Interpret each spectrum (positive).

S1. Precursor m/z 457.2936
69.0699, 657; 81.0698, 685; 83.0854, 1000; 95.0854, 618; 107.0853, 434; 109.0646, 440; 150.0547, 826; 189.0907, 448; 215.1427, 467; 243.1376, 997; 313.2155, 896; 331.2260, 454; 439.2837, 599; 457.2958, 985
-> Best ion formula, uncertain: C28H41O5+. Confidence 0.90. Elutes at 6.1 min.
Peaks:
  457.2958 C28H41O5+ (precursor)
  439.2837 C28H39O4+
  331.2260 C21H31O3+
  313.2155 C21H29O2+
  243.1376 C16H19O2+
  215.1427 C15H19O+
  189.0907 C12H13O2+
  109.0646 C7H9O+
  107.0853 C8H11+
  95.0854 C7H11+
  83.0854 C6H11+
  81.0698 C6H9+
  69.0699 C5H9+

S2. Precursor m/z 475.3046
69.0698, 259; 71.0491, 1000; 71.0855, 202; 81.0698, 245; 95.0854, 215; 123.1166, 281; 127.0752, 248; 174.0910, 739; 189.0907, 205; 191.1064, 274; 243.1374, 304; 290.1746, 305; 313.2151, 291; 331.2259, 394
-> Composition C28H43O6+; not identified further. Confidence 0.96. Elutes at 6.1 min.
Peaks:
  331.2259 C21H31O3+
  313.2151 C21H29O2+
  243.1374 C16H19O2+
  191.1064 C12H15O2+
  189.0907 C12H13O2+
  127.0752 C7H11O2+
  123.1166 C9H15+
  95.0854 C7H11+
  81.0698 C6H9+
  71.0855 C5H11+
  71.0491 C4H7O+
  69.0698 C5H9+

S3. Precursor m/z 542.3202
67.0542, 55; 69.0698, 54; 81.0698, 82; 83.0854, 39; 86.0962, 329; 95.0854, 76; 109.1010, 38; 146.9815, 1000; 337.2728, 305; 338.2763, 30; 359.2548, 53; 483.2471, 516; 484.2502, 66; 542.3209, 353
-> Likely formula C26H50NO7P ([M+Na]+, ion C26H50NNaO7P+). Class: Glycerophospholipids. Confidence 0.97. Elutes at 6.1 min.
Peaks:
  542.3209 C26H50NNaO7P+ (precursor)
  483.2471 C23H41NaO7P+
  359.2548 C21H36NaO3+
  337.2728 C21H37O3+
  146.9815 C2H5NaO4P+
  95.0854 C7H11+
  86.0962 C5H12N+
  81.0698 C6H9+
  69.0698 C5H9+
  67.0542 C5H7+

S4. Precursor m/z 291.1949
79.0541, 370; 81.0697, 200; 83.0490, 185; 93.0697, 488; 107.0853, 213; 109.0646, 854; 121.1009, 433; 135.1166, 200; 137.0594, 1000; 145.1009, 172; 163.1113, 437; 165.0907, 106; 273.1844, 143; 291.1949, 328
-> Composition C18H27O3+; not identified further. Confidence 1.00. Elutes at 6.1 min.
Peaks:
  291.1949 C18H27O3+ (precursor)
  273.1844 C18H25O2+
  165.0907 C10H13O2+
  163.1113 C11H15O+
  145.1009 C11H13+
  137.0594 C8H9O2+
  135.1166 C10H15+
  109.0646 C7H9O+
  107.0853 C8H11+
  93.0697 C7H9+
  83.0490 C5H7O+
  81.0697 C6H9+
  79.0541 C6H7+

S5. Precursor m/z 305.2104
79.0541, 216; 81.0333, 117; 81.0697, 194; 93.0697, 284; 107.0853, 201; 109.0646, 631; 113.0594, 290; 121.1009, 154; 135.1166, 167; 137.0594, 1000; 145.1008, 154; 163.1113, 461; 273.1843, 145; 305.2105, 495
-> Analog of Nandrolone (CC12CCC3C4CCC(=O)C=C4CCC3C1CCC2O); mass difference +30.0106, +CH2O. Ion C19H29O3+, neutral C19H28O3. The formula is firmer than the structure. Elutes at 6.2 min.
Peaks:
  305.2105 C19H29O3+ (precursor)
  163.1113 C11H15O+
  145.1008 C11H13+
  137.0594 C8H9O2+
  135.1166 C10H15+
  113.0594 C6H9O2+
  109.0646 C7H9O+
  107.0853 C8H11+
  93.0697 C7H9+
  81.0697 C6H9+
  79.0541 C6H7+

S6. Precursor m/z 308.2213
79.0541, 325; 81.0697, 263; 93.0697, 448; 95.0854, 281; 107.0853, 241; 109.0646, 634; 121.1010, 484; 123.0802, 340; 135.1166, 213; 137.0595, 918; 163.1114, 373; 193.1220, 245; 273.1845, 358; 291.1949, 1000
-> Composition C18H30NO3+; not identified further. Confidence 1.00. Elutes at 6.2 min.
Peaks:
  291.1949 C18H27O3+
  273.1845 C18H25O2+
  193.1220 C12H17O2+
  163.1114 C11H15O+
  137.0595 C8H9O2+
  135.1166 C10H15+
  123.0802 C8H11O+
  109.0646 C7H9O+
  107.0853 C8H11+
  95.0854 C7H11+
  93.0697 C7H9+
  81.0697 C6H9+
  79.0541 C6H7+

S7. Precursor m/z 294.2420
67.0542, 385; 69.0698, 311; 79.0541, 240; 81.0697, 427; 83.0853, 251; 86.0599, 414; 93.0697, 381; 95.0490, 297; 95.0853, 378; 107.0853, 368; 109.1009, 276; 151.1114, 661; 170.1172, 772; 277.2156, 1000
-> Composition C18H32NO2+; not identified further. Confidence 0.98. Elutes at 6.2 min.
Peaks:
  277.2156 C18H29O2+
  170.1172 C9H16NO2+
  151.1114 C10H15O+
  109.1009 C8H13+
  107.0853 C8H11+
  95.0853 C7H11+
  95.0490 C6H7O+
  93.0697 C7H9+
  86.0599 C4H8NO+
  83.0853 C6H11+
  81.0697 C6H9+
  79.0541 C6H7+
  69.0698 C5H9+
  67.0542 C5H7+

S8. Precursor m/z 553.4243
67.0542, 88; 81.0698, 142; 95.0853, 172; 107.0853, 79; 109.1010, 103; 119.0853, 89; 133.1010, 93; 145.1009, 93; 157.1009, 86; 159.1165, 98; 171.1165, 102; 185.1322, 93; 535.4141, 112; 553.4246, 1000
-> Best ion formula, uncertain: C36H57O4+. Confidence 0.78. Elutes at 6.2 min.
Peaks:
  553.4246 C36H57O4+ (precursor)
  535.4141 C36H55O3+
  185.1322 C14H17+
  171.1165 C13H15+
  159.1165 C12H15+
  157.1009 C12H13+
  145.1009 C11H13+
  133.1010 C10H13+
  119.0853 C9H11+
  109.1010 C8H13+
  107.0853 C8H11+
  95.0853 C7H11+
  81.0698 C6H9+
  67.0542 C5H7+

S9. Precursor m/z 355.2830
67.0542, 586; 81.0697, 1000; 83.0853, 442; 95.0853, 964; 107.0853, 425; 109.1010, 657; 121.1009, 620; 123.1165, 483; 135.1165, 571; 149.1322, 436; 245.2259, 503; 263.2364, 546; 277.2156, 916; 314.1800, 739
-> C21H38O4, [M+H]+: MG 18:2 or an isomer (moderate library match). Elutes at 6.2 min.
Peaks:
  263.2364 C18H31O+
  245.2259 C18H29+
  149.1322 C11H17+
  135.1165 C10H15+
  123.1165 C9H15+
  109.1010 C8H13+
  107.0853 C8H11+
  95.0853 C7H11+
  83.0853 C6H11+
  81.0697 C6H9+

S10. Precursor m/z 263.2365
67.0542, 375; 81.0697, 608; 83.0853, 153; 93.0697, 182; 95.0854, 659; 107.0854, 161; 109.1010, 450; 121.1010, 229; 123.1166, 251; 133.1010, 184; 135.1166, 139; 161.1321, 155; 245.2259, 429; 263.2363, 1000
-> Composition C18H31O+; not identified further. Confidence 1.00. Possibly an in-source product of S9. Elutes at 6.2 min.
Peaks:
  263.2363 C18H31O+ (precursor)
  245.2259 C18H29+
  161.1321 C12H17+
  135.1166 C10H15+
  133.1010 C10H13+
  123.1166 C9H15+
  109.1010 C8H13+
  107.0854 C8H11+
  95.0854 C7H11+
  93.0697 C7H9+
  83.0853 C6H11+
  81.0697 C6H9+
  67.0542 C5H7+

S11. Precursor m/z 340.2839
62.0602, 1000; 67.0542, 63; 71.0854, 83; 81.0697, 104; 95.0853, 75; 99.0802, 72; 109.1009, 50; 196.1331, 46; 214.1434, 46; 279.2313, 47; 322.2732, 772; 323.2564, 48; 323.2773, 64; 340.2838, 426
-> Composition C20H38NO3+; not identified further. Class: Organonitrogen compounds. Confidence 1.00. Elutes at 6.2 min.
Peaks:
  340.2838 C20H38NO3+ (precursor)
  322.2732 C20H36NO2+
  279.2313 C18H31O2+
  214.1434 C11H20NO3+
  196.1331 C11H18NO2+
  109.1009 C8H13+
  99.0802 C6H11O+
  95.0853 C7H11+
  81.0697 C6H9+
  71.0854 C5H11+
  67.0542 C5H7+
  62.0602 C2H8NO+

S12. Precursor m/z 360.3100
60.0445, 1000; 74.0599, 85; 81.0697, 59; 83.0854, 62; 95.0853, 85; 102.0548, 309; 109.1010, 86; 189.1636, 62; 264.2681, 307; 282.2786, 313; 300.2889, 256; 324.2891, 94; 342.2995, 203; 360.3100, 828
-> Level 3: C20H41NO4 | [M+H]+ | Cer 20:0;O3 or isomer. Compound class: ceramide. Elutes at 6.2 min.
Peaks:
  360.3100 C20H42NO4+ (precursor)
  342.2995 C20H40NO3+
  324.2891 C20H38NO2+
  300.2889 C18H38NO2+
  282.2786 C18H36NO+
  264.2681 C18H34N+
  109.1010 C8H13+
  102.0548 C4H8NO2+
  95.0853 C7H11+
  83.0854 C6H11+
  81.0697 C6H9+
  74.0599 C3H8NO+
  60.0445 C2H6NO+

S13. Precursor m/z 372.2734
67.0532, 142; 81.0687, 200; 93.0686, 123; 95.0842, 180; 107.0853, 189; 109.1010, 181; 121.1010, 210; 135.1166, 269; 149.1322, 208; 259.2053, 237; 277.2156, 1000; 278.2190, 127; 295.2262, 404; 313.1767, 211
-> Likely formula C20H34O5 ([M+NH4]+, ion C20H38NO5+). Confidence 0.97. Elutes at 6.2 min.
Peaks:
  295.2262 C18H31O3+
  277.2156 C18H29O2+
  259.2053 C18H27O+
  149.1322 C11H17+
  135.1166 C10H15+
  109.1010 C8H13+
  107.0853 C8H11+
  67.0532 C5H7+

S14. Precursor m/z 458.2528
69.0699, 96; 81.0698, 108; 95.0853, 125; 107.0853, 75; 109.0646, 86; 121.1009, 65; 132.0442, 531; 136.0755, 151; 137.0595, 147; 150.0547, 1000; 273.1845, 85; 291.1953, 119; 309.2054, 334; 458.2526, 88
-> Composition C26H36NO6+; not identified further. Confidence 0.96. Elutes at 6.3 min.
Peaks:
  458.2526 C26H36NO6+ (precursor)
  309.2054 C18H29O4+
  291.1953 C18H27O3+
  273.1845 C18H25O2+
  150.0547 C8H8NO2+
  137.0595 C8H9O2+
  136.0755 C8H10NO+
  132.0442 C8H6NO+
  109.0646 C7H9O+
  107.0853 C8H11+
  95.0853 C7H11+
  81.0698 C6H9+
  69.0699 C5H9+

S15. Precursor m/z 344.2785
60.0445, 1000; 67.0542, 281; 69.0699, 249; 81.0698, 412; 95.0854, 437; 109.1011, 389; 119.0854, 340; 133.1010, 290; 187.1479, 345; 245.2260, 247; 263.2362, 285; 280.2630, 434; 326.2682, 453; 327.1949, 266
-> Composition C19H38NO4+; not identified further. Confidence 1.00. Elutes at 6.3 min.
Peaks:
  326.2682 C19H36NO3+
  280.2630 C18H34NO+
  263.2362 C18H31O+
  245.2260 C18H29+
  187.1479 C14H19+
  133.1010 C10H13+
  119.0854 C9H11+
  109.1011 C8H13+
  95.0854 C7H11+
  81.0698 C6H9+
  69.0699 C5H9+
  67.0542 C5H7+
  60.0445 C2H6NO+

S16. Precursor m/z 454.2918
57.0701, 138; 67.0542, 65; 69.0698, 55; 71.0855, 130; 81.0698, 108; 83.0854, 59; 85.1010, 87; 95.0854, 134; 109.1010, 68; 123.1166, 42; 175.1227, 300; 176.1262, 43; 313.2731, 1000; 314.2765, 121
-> Level 3: LPE 16:0 | C21H44NO7P | [M+H]+. Elutes at 6.3 min.
Peaks:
  313.2731 C19H37O3+
  123.1166 C9H15+
  109.1010 C8H13+
  95.0854 C7H11+
  85.1010 C6H13+
  83.0854 C6H11+
  81.0698 C6H9+
  71.0855 C5H11+
  69.0698 C5H9+
  67.0542 C5H7+
  57.0701 C4H9+

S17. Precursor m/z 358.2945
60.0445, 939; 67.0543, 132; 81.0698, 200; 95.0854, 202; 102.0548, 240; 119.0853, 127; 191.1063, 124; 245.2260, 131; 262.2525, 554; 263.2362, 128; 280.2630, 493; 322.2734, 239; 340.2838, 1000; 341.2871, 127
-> Composition C20H40NO4+; not identified further. Confidence 1.00. Elutes at 6.3 min.
Peaks:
  340.2838 C20H38NO3+
  322.2734 C20H36NO2+
  280.2630 C18H34NO+
  263.2362 C18H31O+
  262.2525 C18H32N+
  245.2260 C18H29+
  191.1063 C12H15O2+
  119.0853 C9H11+
  102.0548 C4H8NO2+
  95.0854 C7H11+
  81.0698 C6H9+
  67.0543 C5H7+
  60.0445 C2H6NO+

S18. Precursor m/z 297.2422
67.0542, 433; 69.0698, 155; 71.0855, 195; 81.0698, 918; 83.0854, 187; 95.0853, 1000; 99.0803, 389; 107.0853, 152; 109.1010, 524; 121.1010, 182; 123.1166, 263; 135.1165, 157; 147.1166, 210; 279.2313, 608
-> Composition C18H33O3+; not identified further. Confidence 1.00. Elutes at 6.3 min.
Peaks:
  279.2313 C18H31O2+
  147.1166 C11H15+
  135.1165 C10H15+
  123.1166 C9H15+
  109.1010 C8H13+
  107.0853 C8H11+
  99.0803 C6H11O+
  95.0853 C7H11+
  83.0854 C6H11+
  81.0698 C6H9+
  71.0855 C5H11+
  69.0698 C5H9+
  67.0542 C5H7+

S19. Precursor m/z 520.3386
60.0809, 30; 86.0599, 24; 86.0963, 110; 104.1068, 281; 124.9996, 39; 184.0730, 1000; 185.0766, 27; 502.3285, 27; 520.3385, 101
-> LPC 18:2, C26H50NO7P, [M+H]+; lysophosphatidylcholine by its class-specific fragments. Elutes at 6.3 min.
Peaks:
  520.3385 C26H51NO7P+ (precursor)
  184.0730 C5H15NO4P+
  104.1068 C5H14NO+
  86.0963 C5H12N+

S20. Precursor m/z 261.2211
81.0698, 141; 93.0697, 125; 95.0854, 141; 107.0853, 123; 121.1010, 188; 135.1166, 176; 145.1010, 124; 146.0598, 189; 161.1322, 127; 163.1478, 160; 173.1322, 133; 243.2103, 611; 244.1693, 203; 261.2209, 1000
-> Composition C18H29O+; not identified further. Confidence 1.00. Elutes at 6.3 min.
Peaks:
  261.2209 C18H29O+ (precursor)
  243.2103 C18H27+
  173.1322 C13H17+
  163.1478 C12H19+
  161.1322 C12H17+
  145.1010 C11H13+
  135.1166 C10H15+
  107.0853 C8H11+
  95.0854 C7H11+
  93.0697 C7H9+
  81.0698 C6H9+

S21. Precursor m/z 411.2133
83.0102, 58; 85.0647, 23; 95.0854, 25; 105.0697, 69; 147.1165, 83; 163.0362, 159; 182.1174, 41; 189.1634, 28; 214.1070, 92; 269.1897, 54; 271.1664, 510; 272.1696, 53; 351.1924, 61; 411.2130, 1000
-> Likely formula C23H32O5 ([M+Na]+, ion C23H32NaO5+). Confidence 0.91. Elutes at 6.3 min.
Peaks:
  411.2130 C23H32NaO5+ (precursor)
  351.1924 C21H28NaO3+
  271.1664 C16H24NaO2+
  269.1897 C19H25O+
  189.1634 C14H21+
  163.0362 C7H8NaO3+
  147.1165 C11H15+
  105.0697 C8H9+
  95.0854 C7H11+
  85.0647 C5H9O+
  83.0102 C2H4NaO2+
Ranked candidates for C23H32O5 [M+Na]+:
  Tricycloalternarene b, CC(=O)OCC(C)=CCCC(C)C1=CCC2(C)OC3=C(CC12)C(=O)C(O)CC3 (11%)
  none of these (89%)

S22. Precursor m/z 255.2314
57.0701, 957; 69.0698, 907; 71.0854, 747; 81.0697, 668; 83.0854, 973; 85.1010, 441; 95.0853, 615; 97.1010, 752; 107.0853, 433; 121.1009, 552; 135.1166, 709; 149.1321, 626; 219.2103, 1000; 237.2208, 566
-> Composition C16H31O2+; not identified further. Class: Fatty Acyls. Confidence 1.00. Elutes at 6.4 min.
Peaks:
  237.2208 C16H29O+
  219.2103 C16H27+
  135.1166 C10H15+
  107.0853 C8H11+
  97.1010 C7H13+
  95.0853 C7H11+
  85.1010 C6H13+
  83.0854 C6H11+
  81.0697 C6H9+
  71.0854 C5H11+
  69.0698 C5H9+
  57.0701 C4H9+

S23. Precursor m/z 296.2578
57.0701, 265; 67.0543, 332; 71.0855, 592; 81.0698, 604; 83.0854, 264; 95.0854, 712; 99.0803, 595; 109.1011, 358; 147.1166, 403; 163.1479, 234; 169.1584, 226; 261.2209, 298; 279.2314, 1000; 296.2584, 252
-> Composition C18H34NO2+; not identified further. Confidence 0.99. Elutes at 6.4 min.
Peaks:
  296.2584 C18H34NO2+ (precursor)
  279.2314 C18H31O2+
  261.2209 C18H29O+
  169.1584 C11H21O+
  163.1479 C12H19+
  147.1166 C11H15+
  109.1011 C8H13+
  99.0803 C6H11O+
  95.0854 C7H11+
  83.0854 C6H11+
  81.0698 C6H9+
  71.0855 C5H11+
  67.0543 C5H7+
  57.0701 C4H9+

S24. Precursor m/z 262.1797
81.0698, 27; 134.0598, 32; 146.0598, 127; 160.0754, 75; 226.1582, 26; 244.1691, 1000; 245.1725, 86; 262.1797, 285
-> Composition C16H24NO2+; not identified further. Confidence 1.00. Elutes at 6.4 min.
Peaks:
  262.1797 C16H24NO2+ (precursor)
  244.1691 C16H22NO+
  160.0754 C10H10NO+
  146.0598 C9H8NO+

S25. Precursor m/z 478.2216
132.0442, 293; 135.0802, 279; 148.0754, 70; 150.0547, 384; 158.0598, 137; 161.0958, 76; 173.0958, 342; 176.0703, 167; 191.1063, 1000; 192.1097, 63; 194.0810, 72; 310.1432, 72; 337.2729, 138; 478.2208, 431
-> Likely formula C28H31NO6 ([M+H]+, ion C28H32NO6+). Class: Benzene and substituted derivatives. Confidence 0.92. Elutes at 6.4 min.
Peaks:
  478.2208 C28H32NO6+ (precursor)
  310.1432 C19H20NO3+
  194.0810 C10H12NO3+
  191.1063 C12H15O2+
  176.0703 C10H10NO2+
  173.0958 C12H13O+
  161.0958 C11H13O+
  158.0598 C10H8NO+
  150.0547 C8H8NO2+
  148.0754 C9H10NO+
  135.0802 C9H11O+
  132.0442 C8H6NO+
Ranked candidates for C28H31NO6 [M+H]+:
  CC(C)(c1ccc(OCC(O)CNc2ccccc2C(=O)O)cc1)c1ccc(OCC2CO2)cc1 (in silico) (22%)
  none of these (78%)

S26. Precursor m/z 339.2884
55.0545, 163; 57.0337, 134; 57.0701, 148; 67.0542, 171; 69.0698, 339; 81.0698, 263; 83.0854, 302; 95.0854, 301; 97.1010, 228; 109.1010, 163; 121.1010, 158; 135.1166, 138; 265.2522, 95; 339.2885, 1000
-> Composition C21H39O3+; not identified further. Class: Glycerolipids. Confidence 1.00. Elutes at 6.4 min.
Peaks:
  339.2885 C21H39O3+ (precursor)
  265.2522 C18H33O+
  135.1166 C10H15+
  109.1010 C8H13+
  97.1010 C7H13+
  95.0854 C7H11+
  83.0854 C6H11+
  81.0698 C6H9+
  69.0698 C5H9+
  67.0542 C5H7+
  57.0701 C4H9+
  57.0337 C3H5O+
  55.0545 C4H7+

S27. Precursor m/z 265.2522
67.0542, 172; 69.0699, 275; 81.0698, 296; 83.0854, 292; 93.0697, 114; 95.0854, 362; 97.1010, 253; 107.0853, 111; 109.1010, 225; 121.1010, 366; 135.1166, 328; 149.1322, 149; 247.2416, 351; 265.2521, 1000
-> Composition C18H33O+; not identified further. Confidence 1.00. Elutes at 6.4 min.
Peaks:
  265.2521 C18H33O+ (precursor)
  247.2416 C18H31+
  149.1322 C11H17+
  135.1166 C10H15+
  109.1010 C8H13+
  107.0853 C8H11+
  97.1010 C7H13+
  95.0854 C7H11+
  93.0697 C7H9+
  83.0854 C6H11+
  81.0698 C6H9+
  69.0699 C5H9+
  67.0542 C5H7+

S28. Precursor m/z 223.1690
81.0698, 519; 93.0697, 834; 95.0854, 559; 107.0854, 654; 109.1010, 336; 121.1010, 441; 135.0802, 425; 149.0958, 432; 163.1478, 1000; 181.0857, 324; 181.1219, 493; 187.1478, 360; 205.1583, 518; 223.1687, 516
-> Composition C14H23O2+; not identified further. Confidence 1.00. Elutes at 6.4 min.
Peaks:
  223.1687 C14H23O2+ (precursor)
  205.1583 C14H21O+
  187.1478 C14H19+
  181.1219 C11H17O2+
  163.1478 C12H19+
  149.0958 C10H13O+
  135.0802 C9H11O+
  109.1010 C8H13+
  107.0854 C8H11+
  95.0854 C7H11+
  93.0697 C7H9+
  81.0698 C6H9+

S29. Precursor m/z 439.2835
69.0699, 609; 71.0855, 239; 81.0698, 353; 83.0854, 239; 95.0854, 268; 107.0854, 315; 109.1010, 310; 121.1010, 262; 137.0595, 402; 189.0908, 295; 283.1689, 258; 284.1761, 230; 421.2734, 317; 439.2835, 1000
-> Composition C28H39O4+; not identified further. Confidence 0.99. Elutes at 6.4 min.
Peaks:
  439.2835 C28H39O4+ (precursor)
  421.2734 C28H37O3+
  284.1761 C19H24O2+•
  283.1689 C19H23O2+
  189.0908 C12H13O2+
  137.0595 C8H9O2+
  109.1010 C8H13+
  107.0854 C8H11+
  95.0854 C7H11+
  83.0854 C6H11+
  81.0698 C6H9+
  71.0855 C5H11+
  69.0699 C5H9+

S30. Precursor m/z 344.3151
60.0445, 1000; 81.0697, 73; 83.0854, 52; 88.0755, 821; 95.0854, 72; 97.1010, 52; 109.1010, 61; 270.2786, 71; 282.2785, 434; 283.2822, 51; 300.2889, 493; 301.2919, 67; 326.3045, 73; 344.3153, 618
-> Composition C20H42NO3+; not identified further. Confidence 0.98. Elutes at 6.5 min.
Peaks:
  344.3153 C20H42NO3+ (precursor)
  326.3045 C20H40NO2+
  300.2889 C18H38NO2+
  282.2785 C18H36NO+
  270.2786 C17H36NO+
  109.1010 C8H13+
  97.1010 C7H13+
  95.0854 C7H11+
  88.0755 C4H10NO+
  83.0854 C6H11+
  81.0697 C6H9+
  60.0445 C2H6NO+
Ranked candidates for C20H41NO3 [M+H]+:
  4-(hydroxymethyl)-2-methyl-6-tetradecyl-1,3-oxazinan-5-ol, CCCCCCCCCCCCCCC1OC(C)NC(CO)C1O (39%)
  none of these (61%)

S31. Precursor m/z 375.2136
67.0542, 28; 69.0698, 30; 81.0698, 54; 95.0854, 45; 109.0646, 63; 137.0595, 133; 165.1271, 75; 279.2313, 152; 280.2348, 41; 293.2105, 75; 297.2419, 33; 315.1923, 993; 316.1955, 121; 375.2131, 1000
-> Likely formula C20H32O5 ([M+Na]+, ion C20H32NaO5+). Confidence 0.95. Elutes at 6.5 min.
Peaks:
  375.2131 C20H32NaO5+ (precursor)
  315.1923 C18H28NaO3+
  293.2105 C18H29O3+
  279.2313 C18H31O2+
  165.1271 C11H17O+
  137.0595 C8H9O2+
  109.0646 C7H9O+
  95.0854 C7H11+
  81.0698 C6H9+
Ranked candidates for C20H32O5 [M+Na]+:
  CC(=O)OC1C(O)C2C(C)(C)CCCC2(C)C2C(=O)CC(C)OC12C (10%)
  4-O-acetyl hygrophorone C12, CCCCCCCCCCCCC(=O)C1(O)C(=O)C=CC1OC(C)=O (5%)
  none of these (85%)

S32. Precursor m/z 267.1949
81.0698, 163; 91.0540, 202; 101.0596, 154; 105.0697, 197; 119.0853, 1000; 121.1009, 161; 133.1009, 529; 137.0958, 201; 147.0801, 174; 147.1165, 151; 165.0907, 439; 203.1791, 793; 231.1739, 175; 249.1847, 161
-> Composition C16H27O3+; not identified further. Confidence 0.99. Elutes at 6.5 min.
Peaks:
  249.1847 C16H25O2+
  231.1739 C16H23O+
  203.1791 C15H23+
  165.0907 C10H13O2+
  147.1165 C11H15+
  137.0958 C9H13O+
  133.1009 C10H13+
  119.0853 C9H11+
  105.0697 C8H9+
  101.0596 C5H9O2+
  91.0540 C7H7+
  81.0698 C6H9+

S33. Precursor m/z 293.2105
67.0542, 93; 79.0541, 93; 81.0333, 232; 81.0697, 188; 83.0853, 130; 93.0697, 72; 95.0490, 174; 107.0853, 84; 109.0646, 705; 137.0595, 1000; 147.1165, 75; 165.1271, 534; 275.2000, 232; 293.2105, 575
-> Composition C18H29O3+; not identified further. Confidence 0.99. Elutes at 6.5 min.
Peaks:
  293.2105 C18H29O3+ (precursor)
  275.2000 C18H27O2+
  165.1271 C11H17O+
  147.1165 C11H15+
  137.0595 C8H9O2+
  109.0646 C7H9O+
  107.0853 C8H11+
  95.0490 C6H7O+
  93.0697 C7H9+
  83.0853 C6H11+
  81.0697 C6H9+
  81.0333 C5H5O+
  79.0541 C6H7+
  67.0542 C5H7+

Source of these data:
Organism: Alternaria
Mass spectrometer: Q Exactive
Preparation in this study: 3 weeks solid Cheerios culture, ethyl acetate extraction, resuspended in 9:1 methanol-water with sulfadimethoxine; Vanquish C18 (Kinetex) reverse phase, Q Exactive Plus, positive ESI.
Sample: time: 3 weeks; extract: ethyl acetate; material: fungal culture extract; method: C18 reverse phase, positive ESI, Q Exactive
Data set: Chemical and Genetic Fungal Diversity
